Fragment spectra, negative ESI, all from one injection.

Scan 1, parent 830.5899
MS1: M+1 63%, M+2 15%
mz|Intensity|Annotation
279.234|4|
281.246|100|C18H33O2-
281.311|5|
282.257|24|
477.003|5|
488.334|5|C22H51NO8P-
770.564|49|C43H81NO8P- loss of C2H4O2
771.562|18|C43H80O9P- loss of C2H5NO
772.570|7|
830.590|5|precursor
What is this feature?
Lipid: PC 18:1_18:1 (C44H84NO8P, [M+HCOO]-). It comes off at 281 s. CE 20.

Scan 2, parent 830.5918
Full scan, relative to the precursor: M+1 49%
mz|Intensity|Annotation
281.245|100|
282.238|8|
282.260|14|
506.321|5|C25H49NO7P-
508.359|4|
770.576|68|
771.576|53|
772.552|8|C42H79NO9P- loss of C3H6O
772.724|8|
830.594|11|precursor
What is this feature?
[M+HCOO]- of PC 18:1_18:1, C44H84NO8P (rule-based lipid annotation). It comes off at 280 s. CE 20.

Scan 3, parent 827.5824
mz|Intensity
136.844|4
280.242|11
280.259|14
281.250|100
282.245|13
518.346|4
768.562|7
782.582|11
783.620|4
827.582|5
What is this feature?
Not annotated. It comes off at 287 s. CE 20.

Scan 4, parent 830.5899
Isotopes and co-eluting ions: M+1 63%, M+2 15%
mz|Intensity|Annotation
281.246|100|C18H33O2-
282.251|24|
348.911|3|
506.335|8|
506.460|8|C32H60NO3-
770.568|94|C43H81NO8P- loss of C2H4O2
771.488|5|
771.553|63|C43H80O9P- loss of C2H5NO
771.594|24|
789.509|3|
What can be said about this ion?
phosphatidylcholine; PC 18:1_18:1; C44H84NO8P; [M+HCOO]-. It comes off at 281 s. CE 20.

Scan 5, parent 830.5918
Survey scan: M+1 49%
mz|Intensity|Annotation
281.192|3|
281.247|100|C18H33O2-
281.305|2|
282.248|13|
673.507|2|
770.576|53|
771.564|25|
772.589|8|
830.604|7|
What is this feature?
Lipid: PC 18:1_18:1 (C44H84NO8P, [M+HCOO]-). It comes off at 280 s. CE 20.

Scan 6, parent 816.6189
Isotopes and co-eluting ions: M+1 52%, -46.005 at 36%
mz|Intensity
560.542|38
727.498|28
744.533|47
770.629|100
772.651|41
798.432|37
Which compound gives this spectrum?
No confident match or formula. It comes off at 280 s. CE 20.

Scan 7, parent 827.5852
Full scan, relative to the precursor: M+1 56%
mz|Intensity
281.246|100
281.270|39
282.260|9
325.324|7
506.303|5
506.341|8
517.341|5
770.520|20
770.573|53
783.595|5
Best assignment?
No annotation. It comes off at 288 s. CE 20.

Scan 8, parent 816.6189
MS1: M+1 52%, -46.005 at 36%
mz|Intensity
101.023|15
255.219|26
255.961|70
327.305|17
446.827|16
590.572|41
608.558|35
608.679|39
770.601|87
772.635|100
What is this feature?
Not annotated. It comes off at 280 s. CE 20.

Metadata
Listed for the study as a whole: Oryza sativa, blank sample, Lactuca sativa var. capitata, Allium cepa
MS platform: Waters Xevo G2 Q-Tof
This injection: organism: Ananas comosus; tissue: fruit storage parenchyma(fruit flesh)
Data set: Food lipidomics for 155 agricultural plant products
